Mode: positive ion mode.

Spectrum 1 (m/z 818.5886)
**+ (below 10%)** 185.039, 223.134, 435.081, 632.470, 635.580, 816.664
**++ (10-50%)** 105.070 [C8H9+], 185.080 [C9H13O4+], 265.248, 350.050, 352.284 [C21H38NO3+], 630.559 [C37H77NO4P+], 631.558, 632.578 [C37H78NO6+], 633.580 [C41H77O4+], 634.579, 815.697
**+++ (above 50% of base peak)** 184.074
Identity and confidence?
phosphatidylserine; PS 38:1; C44H84NO10P; [M+H]+. Sum composition; the individual chains are not resolved. tR 3.8 min.

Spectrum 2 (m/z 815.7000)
**+ (below 10%)** 123.118, 138.056, 155.114, 185.079, 341.289, 352.285 [C21H38NO3+], 447.928, 551.509, 630.547, 631.618, 632.578, 634.589
**++ (10-50%)** 208.000 [C5H7NO6P+], 605.550, 629.543, 631.559, 633.570 [C36H78N2O4P+]
**+++ (above 50% of base peak)** 184.074
What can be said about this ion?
Fragments are those of a sphingomyelin. Mass fits SM 42:1;O2, C47H95N2O6P, as [M+H]+. Only the total of carbons and double bonds is known. tR 6.2 min.

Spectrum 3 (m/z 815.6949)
**+ (below 10%)** 184.103, 207.999 [C5H7NO6P+], 630.549, 631.568, 815.697 [precursor]
**++ (10-50%)** 185.075, 629.550, 633.578
**+++ (above 50% of base peak)** 184.073 [C5H15NO4P+]
Identity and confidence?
Lipid: SM 42:1;O2 (C47H95N2O6P, [M+H]+). tR 6.4 min.

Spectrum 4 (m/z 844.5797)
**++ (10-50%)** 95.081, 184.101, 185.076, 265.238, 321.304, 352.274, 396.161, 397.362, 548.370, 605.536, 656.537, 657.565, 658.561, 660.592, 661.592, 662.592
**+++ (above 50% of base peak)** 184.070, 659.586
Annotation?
Not annotated. tR 7.4 min.

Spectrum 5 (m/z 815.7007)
**+ (below 10%)** 107.084 [C8H11+], 121.104, 247.237 [C13H31N2O2+], 627.522 [C36H72N2O4P+], 629.547, 630.563, 632.577
**++ (10-50%)** 185.076, 207.997, 631.562, 633.583
**+++ (above 50% of base peak)** 184.073 [C5H15NO4P+]
Annotation?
Fragments are those of a sphingomyelin. Mass fits SM 42:1;O2, C47H95N2O6P, as [M+H]+. Sum composition; the individual chains are not resolved. tR 7.8 min.

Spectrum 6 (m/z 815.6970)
**+ (below 10%)** 152.060, 185.074, 190.168, 217.030, 243.211 [C18H27+], 293.249 [C19H33O2+], 477.774, 548.650, 627.542, 629.538 [C36H74N2O4P+], 630.553, 632.571 [C37H79NO4P+], 634.576
**++ (10-50%)** 124.999, 207.999 [C5H7NO6P+], 631.555 [C36H76N2O4P+], 633.583
**+++ (above 50% of base peak)** 184.072 [C5H15NO4P+]
Which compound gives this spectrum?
Fragments are those of a sphingomyelin. Mass fits SM 42:1;O2, C47H95N2O6P, as [M+H]+. tR 10.1 min.

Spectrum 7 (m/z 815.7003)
**+ (below 10%)** 145.106, 363.279, 629.540, 630.569, 631.568, 632.565, 634.571, 815.703 [precursor]
**++ (10-50%)** 185.078, 633.582
**+++ (above 50% of base peak)** 184.073 [C5H15NO4P+]
Which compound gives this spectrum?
Lipid: SM 42:1;O2 (C47H95N2O6P, [M+H]+). tR 10.2 min.

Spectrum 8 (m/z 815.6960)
**+ (below 10%)** 155.015, 185.071, 207.993, 341.306, 352.267, 352.292, 402.093, 605.576, 613.976, 628.538 [C37H75NO4P+], 632.575, 673.633
**++ (10-50%)** 629.542, 630.562, 631.563, 633.582, 634.591
**+++ (above 50% of base peak)** 184.074
What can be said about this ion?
SM 42:1;O2, C47H95N2O6P, [M+H]+; sphingomyelin by its class-specific fragments. Only the total of carbons and double bonds is known. tR 14.2 min.

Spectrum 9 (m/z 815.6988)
**+ (below 10%)** 125.001 [C2H6O4P+], 131.091, 185.075, 186.071, 207.996, 247.238 [C13H31N2O2+], 265.253 [C18H33O+], 295.297 [C20H39O+], 339.288 [C21H39O3+], 341.299, 352.286, 630.547, 632.564, 634.576
**++ (10-50%)** 629.549, 631.562, 633.585
**+++ (above 50% of base peak)** 184.074 [C5H15NO4P+]
What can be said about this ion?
sphingomyelin; SM 42:1;O2; C47H95N2O6P; [M+H]+. tR 15.6 min.

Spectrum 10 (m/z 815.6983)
**+ (below 10%)** 125.131 [C9H17+], 186.075, 207.995, 265.249, 339.290, 562.708, 627.556, 629.548, 630.567, 631.562, 632.583, 674.615
**++ (10-50%)** 185.076, 633.580, 634.589
**+++ (above 50% of base peak)** 184.073 [C5H15NO4P+]
Annotation?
Level 3: SM 42:1;O2 | C47H95N2O6P | [M+H]+. Only the total of carbons and double bonds is known. tR 15.6 min.

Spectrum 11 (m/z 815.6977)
**+ (below 10%)** 153.140, 161.133 [C12H17+], 264.265, 265.252 [C18H33O+], 339.294, 341.303 [C21H41O3+], 353.290 [C17H42N2O3P+], 469.335 [C22H50N2O6P+], 628.510, 629.553, 630.547, 631.553 [C36H76N2O4P+], 632.550
**++ (10-50%)** 185.080, 208.001, 633.577, 634.580
**+++ (above 50% of base peak)** 184.073 [C5H15NO4P+]
Best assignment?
Level 3: SM 42:1;O2 | C47H95N2O6P | [M+H]+. Only the total of carbons and double bonds is known. tR 15.7 min.

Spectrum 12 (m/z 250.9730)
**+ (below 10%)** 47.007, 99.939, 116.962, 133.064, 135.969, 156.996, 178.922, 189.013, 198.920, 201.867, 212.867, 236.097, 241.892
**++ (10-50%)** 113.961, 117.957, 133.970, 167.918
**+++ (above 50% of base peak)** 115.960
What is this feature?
Not annotated. tR 16.5 min.

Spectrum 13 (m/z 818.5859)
**+ (below 10%)** 111.114, 141.159, 185.072, 204.089, 291.281, 295.302, 352.287, 353.279 [C18H42O4P+], 627.461 [C32H68O9P+], 634.667
**++ (10-50%)** 249.250, 629.534 [C37H73O7+], 631.565 [C41H75O4+], 632.560 [C40H74NO4+], 633.580 [C41H77O4+], 634.587 [C37H81NO4P+], 635.586
**+++ (above 50% of base peak)** 184.074
Best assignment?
[M+H]+ of PS 38:1, C44H84NO10P (rule-based lipid annotation). Only the total of carbons and double bonds is known. tR 18.2 min.

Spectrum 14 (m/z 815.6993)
**+ (below 10%)** 128.113, 328.878, 447.323, 448.892, 606.553 [C35H77NO4P+]
**++ (10-50%)** 125.002, 165.165 [C12H21+], 185.071, 207.994, 289.266, 341.306, 629.549, 631.553 [C36H76N2O4P+], 631.582, 632.544, 633.581, 634.578
**+++ (above 50% of base peak)** 184.073 [C5H15NO4P+]
Identity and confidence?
SM 42:1;O2, C47H95N2O6P, [M+H]+; sphingomyelin by its class-specific fragments. tR 18.2 min.

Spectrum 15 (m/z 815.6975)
**+ (below 10%)** 97.102 [C7H13+], 122.123, 173.024, 189.988 [C5H5NO5P+], 207.994, 264.254, 293.269, 339.284, 352.364, 628.562, 634.588, 635.587
**++ (10-50%)** 185.076, 629.549, 631.565, 632.567, 633.580
**+++ (above 50% of base peak)** 184.074
Which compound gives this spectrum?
SM 42:1;O2, C47H95N2O6P, [M+H]+; sphingomyelin by its class-specific fragments. Only the total of carbons and double bonds is known. tR 18.3 min.

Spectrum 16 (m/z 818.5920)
**+ (below 10%)** 109.102 [C8H13+], 153.128 [C10H17O+], 185.076, 265.255, 266.253, 339.293, 352.281 [C21H38NO3+], 369.337 [C23H45O3+], 630.542 [C40H72NO4+], 632.579 [C37H78NO6+], 635.594 [C41H79O4+]
**++ (10-50%)** 631.570 [C41H75O4+], 633.581 [C41H77O4+], 634.586 [C37H81NO4P+]
**+++ (above 50% of base peak)** 184.074
What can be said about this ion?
[M+H]+ of PS 38:1, C44H84NO10P (rule-based lipid annotation). Sum composition; the individual chains are not resolved. tR 19.2 min.

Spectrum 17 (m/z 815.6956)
**+ (below 10%)** 185.073, 186.075, 207.997, 264.268 [C18H34N+], 265.274, 606.570, 630.563, 631.660, 632.578, 813.545
**++ (10-50%)** 629.545, 631.567, 633.582, 634.581
**+++ (above 50% of base peak)** 184.072 [C5H15NO4P+]
Which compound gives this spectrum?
Lipid: SM 42:1;O2 (C47H95N2O6P, [M+H]+). Only the total of carbons and double bonds is known. tR 19.5 min.

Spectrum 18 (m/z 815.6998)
**+ (below 10%)** 106.048, 111.114, 135.116 [C10H15+], 184.107, 186.065, 341.289, 363.286, 627.540, 630.548, 631.577 [C38H80O4P+]
**++ (10-50%)** 185.076, 208.001, 352.284 [C21H38NO3+], 629.538 [C36H74N2O4P+], 632.564, 633.578, 634.579
**+++ (above 50% of base peak)** 184.072 [C5H15NO4P+]
Which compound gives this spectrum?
[M+H]+ of SM 42:1;O2, C47H95N2O6P (rule-based lipid annotation). tR 19.5 min.

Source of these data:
MS platform: maXis
This injection: method: aqueous extract, maXis; run type: blank
Dataset: Human dataset
Accession: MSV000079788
